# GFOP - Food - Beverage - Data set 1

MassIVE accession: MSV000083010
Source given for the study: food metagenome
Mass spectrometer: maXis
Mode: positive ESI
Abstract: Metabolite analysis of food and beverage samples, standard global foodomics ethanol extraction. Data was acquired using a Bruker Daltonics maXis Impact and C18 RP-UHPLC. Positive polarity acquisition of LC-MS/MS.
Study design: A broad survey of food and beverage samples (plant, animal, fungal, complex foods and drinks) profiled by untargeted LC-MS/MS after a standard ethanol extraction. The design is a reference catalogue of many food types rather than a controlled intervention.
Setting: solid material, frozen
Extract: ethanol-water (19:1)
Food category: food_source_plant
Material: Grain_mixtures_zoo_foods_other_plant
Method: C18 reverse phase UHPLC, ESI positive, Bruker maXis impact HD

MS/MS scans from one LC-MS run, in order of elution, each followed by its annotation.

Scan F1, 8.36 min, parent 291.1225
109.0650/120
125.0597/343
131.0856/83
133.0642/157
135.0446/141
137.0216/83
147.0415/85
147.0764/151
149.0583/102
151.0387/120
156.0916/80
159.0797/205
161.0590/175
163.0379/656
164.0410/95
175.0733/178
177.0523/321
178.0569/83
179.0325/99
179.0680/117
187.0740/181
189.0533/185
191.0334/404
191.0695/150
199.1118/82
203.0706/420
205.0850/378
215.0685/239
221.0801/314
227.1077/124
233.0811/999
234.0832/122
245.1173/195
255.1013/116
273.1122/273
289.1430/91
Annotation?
The ion is C16H19O5+.
Peaks: 109.0650: C7H9O+ | 125.0597: C7H9O2+ | 131.0856: C10H11+ | 133.0642: C9H9O+ | 135.0446: C8H7O2+ | 137.0216: C7H5O3+ | 149.0583: C9H9O2+ | 151.0387: C8H7O3+ | 159.0797: C11H11O+ | 161.0590: C10H9O2+ | 163.0379: C9H7O3+ | 175.0733: C11H11O2+ | 177.0523: C10H9O3+ | 179.0325: C9H7O4+ | 179.0680: C10H11O3+ | 187.0740: C12H11O2+ | 189.0533: C11H9O3+ | 191.0334: C10H7O4+ | 191.0695: C11H11O3+ | 199.1118: C14H15O+ | 203.0706: C12H11O3+ | 205.0850: C12H13O3+ | 215.0685: C13H11O3+ | 221.0801: C12H13O4+ | 233.0811: C13H13O4+ | 245.1173: C15H17O3+ | 255.1013: C16H15O3+ | 273.1122: C16H17O4+

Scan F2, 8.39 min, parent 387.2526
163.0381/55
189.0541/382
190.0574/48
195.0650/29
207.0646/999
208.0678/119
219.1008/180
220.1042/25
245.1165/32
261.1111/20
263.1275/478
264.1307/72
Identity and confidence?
C24H35O4+; most likely C24H34O4 as [M+H]+. No structure assigned.
Peaks: 163.0381: C9H7O3+ | 189.0541: C11H9O3+ | 207.0646: C11H11O4+ | 219.1008: C13H15O3+ | 263.1275: C15H19O4+

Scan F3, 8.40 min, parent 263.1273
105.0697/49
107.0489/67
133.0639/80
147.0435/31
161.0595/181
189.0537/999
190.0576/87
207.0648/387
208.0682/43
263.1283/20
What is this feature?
C15H19O4+; most likely C15H18O4 as [M+H]+. No structure assigned.
Peaks: 105.0697: C8H9+ | 107.0489: C7H7O+ | 133.0639: C9H9O+ | 161.0595: C10H9O2+ | 189.0537: C11H9O3+ | 207.0648: C11H11O4+ | 263.1283: C15H19O4+ (precursor)

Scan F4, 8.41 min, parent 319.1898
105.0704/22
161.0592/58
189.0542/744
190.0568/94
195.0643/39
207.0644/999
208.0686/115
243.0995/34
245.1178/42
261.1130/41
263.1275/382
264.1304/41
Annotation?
C19H27O4+; most likely C19H26O4 as [M+H]+. No structure assigned.
Peaks: 161.0592: C10H9O2+ | 189.0542: C11H9O3+ | 207.0644: C11H11O4+ | 245.1178: C15H17O3+ | 261.1130: C15H17O4+ | 263.1275: C15H19O4+
Possible structures for C19H26O4 [M+H]+ (probability): 0.13 COc1c(CC=C(C)C)c(O)c(CC=C(C)C)c(O)c1C(C)=O | 0.04 COc1c(CC=C(C)C)c(O)c(C(C)=O)c(O)c1CC=C(C)C | 0.83 other

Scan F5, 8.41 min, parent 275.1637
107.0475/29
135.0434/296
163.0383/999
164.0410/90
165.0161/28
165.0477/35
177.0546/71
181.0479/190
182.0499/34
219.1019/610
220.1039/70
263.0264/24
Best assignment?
C17H23O3+; most likely C17H22O3 as [M+H]+. No structure assigned.
Peaks: 135.0434: C8H7O2+ | 163.0383: C9H7O3+ | 177.0546: C10H9O3+ | 219.1019: C13H15O3+
Possible structures for C17H22O3 [M+H]+ (probability): 0.24 Nervogenic acid, CC(C)=CCc1cc(C(=O)O)cc(CC=C(C)C)c1O | 0.05 3,4-dihydroxy-2,5-bis(3-methylbut-2-enyl)benzaldehyde, CC(C)=CCc1cc(C=O)c(CC=C(C)C)c(O)c1O | 0.04 2,4-dihydroxy-3,5-bis(3-methylbut-2-enyl)benzaldehyde, CC(C)=CCc1cc(C=O)c(O)c(CC=C(C)C)c1O (in silico) | 0.67 other

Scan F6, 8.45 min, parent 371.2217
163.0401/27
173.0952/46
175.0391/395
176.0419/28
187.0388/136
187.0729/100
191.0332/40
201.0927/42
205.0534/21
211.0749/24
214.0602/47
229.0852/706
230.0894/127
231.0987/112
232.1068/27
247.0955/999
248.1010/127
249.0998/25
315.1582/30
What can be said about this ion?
The ion is C23H31O4+.
Peaks: 173.0952: C12H13O+ | 175.0391: C10H7O3+ | 187.0388: C11H7O3+ | 187.0729: C12H11O2+ | 191.0332: C10H7O4+ | 229.0852: C14H13O3+ | 231.0987: C14H15O3+ | 247.0955: C14H15O4+

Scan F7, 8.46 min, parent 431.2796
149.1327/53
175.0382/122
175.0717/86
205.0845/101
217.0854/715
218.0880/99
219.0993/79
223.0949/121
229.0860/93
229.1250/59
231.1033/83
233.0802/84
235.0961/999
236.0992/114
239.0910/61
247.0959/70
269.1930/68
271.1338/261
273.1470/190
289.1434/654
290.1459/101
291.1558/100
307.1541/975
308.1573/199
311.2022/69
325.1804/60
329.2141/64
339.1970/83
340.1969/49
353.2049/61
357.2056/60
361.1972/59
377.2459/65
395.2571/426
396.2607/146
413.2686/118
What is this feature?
C26H39O5+; most likely C26H38O5 as [M+H]+. No structure assigned.
Peaks: 149.1327: C11H17+ | 175.0382: C10H7O3+ | 205.0845: C12H13O3+ | 217.0854: C13H13O3+ | 219.0993: C13H15O3+ | 223.0949: C12H15O4+ | 229.0860: C14H13O3+ | 233.0802: C13H13O4+ | 235.0961: C13H15O4+ | 239.0910: C12H15O5+ | 247.0959: C14H15O4+ | 271.1338: C17H19O3+ | 273.1470: C17H21O3+ | 289.1434: C17H21O4+ | 291.1558: C17H23O4+ | 307.1541: C17H23O5+ | 357.2056: C22H29O4+ | 361.1972: C21H29O5+ | 377.2459: C26H33O2+ | 395.2571: C26H35O3+ | 413.2686: C26H37O4+

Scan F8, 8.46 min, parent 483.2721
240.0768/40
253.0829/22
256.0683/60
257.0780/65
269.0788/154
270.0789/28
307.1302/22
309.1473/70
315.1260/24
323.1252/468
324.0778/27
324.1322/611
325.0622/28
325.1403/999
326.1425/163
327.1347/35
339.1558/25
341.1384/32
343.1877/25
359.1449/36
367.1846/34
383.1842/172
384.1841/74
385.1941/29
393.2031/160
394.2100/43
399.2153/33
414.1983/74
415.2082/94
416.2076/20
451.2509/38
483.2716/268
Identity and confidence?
Unassigned.
